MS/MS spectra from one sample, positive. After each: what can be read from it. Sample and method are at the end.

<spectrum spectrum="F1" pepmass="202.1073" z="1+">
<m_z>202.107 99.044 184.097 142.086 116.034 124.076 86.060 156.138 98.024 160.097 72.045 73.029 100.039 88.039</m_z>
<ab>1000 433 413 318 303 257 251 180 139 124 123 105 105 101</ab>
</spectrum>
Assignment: Ion formula C9H16NO4+; adduct and structure open. Observed at 0.5 min.
Peak formulas, by exact mass: 72.045 C3H6NO+; 73.029 C3H5O2+; 86.060 C4H8NO+; 88.039 C3H6NO2+; 98.024 C4H4NO2+; 99.044 C5H7O2+; 100.039 C4H6NO2+; 116.034 C4H6NO3+ loss of C5H10O; 124.076 C7H10NO+ loss of C2H6O3; 142.086 C7H12NO2+ loss of C2H4O2; 160.097 C7H14NO3+ loss of C2H2O; 184.097 C9H14NO3+ loss of H2O; 202.107 C9H16NO4+ (precursor)

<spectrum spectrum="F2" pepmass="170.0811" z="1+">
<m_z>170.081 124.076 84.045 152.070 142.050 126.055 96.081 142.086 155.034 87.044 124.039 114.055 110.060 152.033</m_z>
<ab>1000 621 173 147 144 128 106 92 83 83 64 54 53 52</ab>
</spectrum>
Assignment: Ion formula C8H12NO3+; adduct and structure open. Observed at 0.5 min.
Peak formulas, by exact mass: 84.045 C4H6NO+ loss of C4H6O2; 87.044 C4H7O2+ loss of C4H5NO; 96.081 C6H10N+ loss of C2H2O3; 110.060 C6H8NO+ loss of C2H4O2; 114.055 C5H8NO2+ loss of C3H4O; 124.039 C6H6NO2+ loss of C2H6O; 124.076 C7H10NO+ loss of CH2O2; 126.055 C6H8NO2+ loss of C2H4O; 142.050 C6H8NO3+ loss of C2H4; 142.086 C7H12NO2+ loss of CO; 152.070 C8H10NO2+ loss of H2O; 170.081 C8H12NO3+ (precursor)

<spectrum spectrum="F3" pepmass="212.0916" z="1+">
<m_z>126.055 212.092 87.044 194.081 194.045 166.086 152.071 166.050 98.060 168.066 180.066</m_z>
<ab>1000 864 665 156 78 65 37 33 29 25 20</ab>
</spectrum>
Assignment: Ion formula C10H14NO4+; adduct and structure open. Observed at 0.4 min.
Peak formulas, by exact mass: 87.044 C4H7O2+; 126.055 C6H8NO2+ loss of C4H6O2; 166.086 C9H12NO2+ loss of CH2O2; 194.081 C10H12NO3+ loss of H2O; 212.092 C10H14NO4+ (precursor)

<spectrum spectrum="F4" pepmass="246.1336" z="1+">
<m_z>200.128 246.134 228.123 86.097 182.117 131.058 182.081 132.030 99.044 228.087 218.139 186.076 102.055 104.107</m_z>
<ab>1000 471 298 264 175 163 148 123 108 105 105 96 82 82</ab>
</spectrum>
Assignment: Ion formula C11H20NO5+; adduct and structure open. Observed at 0.4 min.
Peak formulas, by exact mass: 86.097 C5H12N+; 99.044 C5H7O2+; 102.055 C4H8NO2+; 104.107 C5H14NO+; 132.030 C4H6NO4+; 182.081 C9H12NO3+ loss of C2H8O2; 182.117 C10H16NO2+ loss of CH2O2 + H2O; 186.076 C8H12NO4+ loss of C3H8O; 200.128 C10H18NO3+ loss of CH2O2; 218.139 C10H20NO4+ loss of CO; 228.123 C11H18NO4+ loss of H2O; 246.134 C11H20NO5+ (precursor)

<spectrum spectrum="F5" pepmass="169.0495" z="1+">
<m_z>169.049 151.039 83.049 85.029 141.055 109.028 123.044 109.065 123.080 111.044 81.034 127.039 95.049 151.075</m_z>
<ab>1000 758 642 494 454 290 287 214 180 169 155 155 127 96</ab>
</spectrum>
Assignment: Ion formula C8H9O4+; adduct and structure open. Observed at 0.5 min.
Peak formulas, by exact mass: 81.034 C5H5O+ loss of C3H4O3; 83.049 C5H7O+ loss of C3H2O3; 85.029 C4H5O2+ loss of C4H4O2; 95.049 C6H7O+ loss of C2H2O3; 109.028 C6H5O2+ loss of C2H4O2; 111.044 C6H7O2+ loss of C2H2O2; 123.044 C7H7O2+ loss of CH2O2; 127.039 C6H7O3+ loss of C2H2O; 141.055 C7H9O3+ loss of CO; 151.039 C8H7O3+ loss of H2O; 169.049 C8H9O4+ (precursor)

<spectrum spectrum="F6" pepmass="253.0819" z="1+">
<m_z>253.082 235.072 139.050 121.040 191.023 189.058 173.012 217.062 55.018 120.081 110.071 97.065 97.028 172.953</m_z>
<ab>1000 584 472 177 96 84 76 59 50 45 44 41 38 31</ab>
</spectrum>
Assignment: Tentative composition C11H13N2O5+. Observed at 0.4 min.
Peak formulas, by exact mass: 55.018 C3H3O+; 97.028 C5H5O2+; 97.065 C6H9O+; 120.081 C8H10N+; 121.040 C6H5N2O+; 139.050 C6H7N2O2+; 217.062 C11H9N2O3+ loss of 2 H2O; 235.072 C11H11N2O4+ loss of H2O; 253.082 C11H13N2O5+ (precursor)

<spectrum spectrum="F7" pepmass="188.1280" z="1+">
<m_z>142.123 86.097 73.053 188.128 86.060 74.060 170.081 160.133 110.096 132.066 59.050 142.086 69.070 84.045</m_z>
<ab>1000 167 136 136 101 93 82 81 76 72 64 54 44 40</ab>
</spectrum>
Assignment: Ion formula C9H18NO3+; adduct and structure open. Likely class: Carboxylic acids and derivatives. May be an in-source fragment. Observed at 0.4 min.
Peak formulas, by exact mass: 59.050 C3H7O+; 69.070 C5H9+; 74.060 C3H8NO+; 86.060 C4H8NO+; 86.097 C5H12N+; 110.096 C7H12N+ loss of C2H6O3; 132.066 C5H10NO3+ loss of C4H8; 142.086 C7H12NO2+ loss of C2H6O; 142.123 C8H16NO+ loss of CH2O2; 160.133 C8H18NO2+ loss of CO; 188.128 C9H18NO3+ (precursor)

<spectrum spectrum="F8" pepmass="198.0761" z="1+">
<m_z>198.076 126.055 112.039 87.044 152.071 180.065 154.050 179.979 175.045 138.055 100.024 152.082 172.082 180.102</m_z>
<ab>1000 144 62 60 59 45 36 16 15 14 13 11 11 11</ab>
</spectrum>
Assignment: Ion formula C9H12NO4+; adduct and structure open. Observed at 0.4 min.
Peak formulas, by exact mass: 87.044 C4H7O2+; 112.039 C5H6NO2+ loss of C4H6O2; 126.055 C6H8NO2+ loss of C3H4O2; 138.055 C7H8NO2+ loss of C2H4O2; 152.071 C8H10NO2+ loss of CH2O2; 154.050 C7H8NO3+ loss of C2H4O; 180.065 C9H10NO3+ loss of H2O; 198.076 C9H12NO4+ (precursor)

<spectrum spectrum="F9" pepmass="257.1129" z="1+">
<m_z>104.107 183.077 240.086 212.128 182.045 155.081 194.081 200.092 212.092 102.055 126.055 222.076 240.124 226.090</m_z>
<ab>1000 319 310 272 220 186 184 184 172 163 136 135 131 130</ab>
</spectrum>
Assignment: Tentative composition C11H17N2O5+. Observed at 0.5 min.
Peak formulas, by exact mass: 102.055 C4H8NO2+; 104.107 C5H14NO+; 126.055 C6H8NO2+; 155.081 C7H11N2O2+; 182.045 C8H8NO4+ loss of C3H9NO; 183.077 C8H11N2O3+ loss of C3H6O2; 194.081 C10H12NO3+ loss of CH5NO2; 200.092 C9H14NO4+ loss of C2H3NO; 212.092 C10H14NO4+ loss of CH3NO; 222.076 C11H12NO4+ loss of H2O + NH3; 240.086 C11H14NO5+ loss of NH3

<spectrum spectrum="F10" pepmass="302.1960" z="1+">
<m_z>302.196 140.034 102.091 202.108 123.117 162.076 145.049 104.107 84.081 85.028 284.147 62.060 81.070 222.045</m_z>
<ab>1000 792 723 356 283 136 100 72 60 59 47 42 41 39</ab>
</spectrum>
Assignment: C15H28NO5+; most likely C15H27NO5 as [M+H]+. No structure assigned. Observed at 0.5 min.
Structure candidates for C15H27NO5 [M+H]+, most likely first: 0.30 CC1(C)CC(O)CC(C)(C)N1CCOC(=O)CCC(=O)O; 0.30 CC1(C)CC(OC(=O)CCC(=O)O)CC(C)(C)N1CCO; 0.40 something else
Peak formulas, by exact mass: 62.060 C2H8NO+; 81.070 C6H9+; 84.081 C5H10N+; 85.028 C4H5O2+; 102.091 C5H12NO+; 104.107 C5H14NO+; 123.117 C9H15+; 140.034 C6H6NO3+; 145.049 C6H9O4+; 162.076 C6H12NO4+; 202.108 C9H16NO4+; 302.196 C15H28NO5+ (precursor)

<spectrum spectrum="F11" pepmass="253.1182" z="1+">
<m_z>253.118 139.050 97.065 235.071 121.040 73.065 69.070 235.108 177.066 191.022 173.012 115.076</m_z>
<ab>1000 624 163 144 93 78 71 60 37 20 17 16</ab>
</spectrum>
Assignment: Ion formula C12H17N2O4+; adduct and structure open. Observed at 0.5 min.
Peak formulas, by exact mass: 69.070 C5H9+; 73.065 C4H9O+; 97.065 C6H9O+; 121.040 C6H5N2O+; 139.050 C6H7N2O2+; 177.066 C9H9N2O2+ loss of C3H8O2; 235.108 C12H15N2O3+ loss of H2O; 253.118 C12H17N2O4+ (precursor)

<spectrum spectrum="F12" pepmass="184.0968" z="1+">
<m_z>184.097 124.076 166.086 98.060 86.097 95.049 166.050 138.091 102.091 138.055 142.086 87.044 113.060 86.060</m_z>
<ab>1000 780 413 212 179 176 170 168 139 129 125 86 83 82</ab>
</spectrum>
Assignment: Ion formula C9H14NO3+; adduct and structure open. Observed at 0.5 min.
Peak formulas, by exact mass: 86.060 C4H8NO+ loss of C5H6O2; 86.097 C5H12N+ loss of C4H2O3; 87.044 C4H7O2+ loss of C5H7NO; 95.049 C6H7O+ loss of C3H7NO2; 98.060 C5H8NO+ loss of C4H6O2; 102.091 C5H12NO+ loss of C4H2O2; 113.060 C6H9O2+ loss of C3H5NO; 124.076 C7H10NO+ loss of C2H4O2; 138.055 C7H8NO2+ loss of C2H6O; 138.091 C8H12NO+ loss of CH2O2; 142.086 C7H12NO2+ loss of C2H2O; 166.086 C9H12NO2+ loss of H2O; 184.097 C9H14NO3+ (precursor)

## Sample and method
Organism or sample type: Homo sapiens
MS platform: Q Exactive
Preparation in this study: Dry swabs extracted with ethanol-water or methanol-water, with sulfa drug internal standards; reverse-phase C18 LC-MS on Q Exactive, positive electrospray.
Time: day 5
Extract: ethanol-water (1:1)
Clinical group: Staphylococcus aureus device infection
Treatment: bacteriophage therapy with antibiotics
Material: skin swab
Method: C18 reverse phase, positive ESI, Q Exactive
Study: Bacteriophage
